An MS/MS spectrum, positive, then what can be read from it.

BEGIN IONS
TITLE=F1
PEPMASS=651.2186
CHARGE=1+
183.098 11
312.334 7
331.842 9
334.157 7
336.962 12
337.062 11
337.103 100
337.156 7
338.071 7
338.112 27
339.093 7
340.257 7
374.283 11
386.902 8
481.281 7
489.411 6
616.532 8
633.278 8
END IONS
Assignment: C18H18O5, seen as [2M+Na]+; assigned to Diethylene glycol dibenzoate, O=C(OCCOCCOC(=O)c1ccccc1)c1ccccc1. Class: Benzene and substituted derivatives. This ion alone may not settle the call. Eluted at 5.4 min.
Assigned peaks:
183.098 C8H16NaO3+

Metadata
Acquired on: maXis
Method: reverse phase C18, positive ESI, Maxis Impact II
Run type: blank
Project: Lululemon clothes study
Tags: clothes, beauty
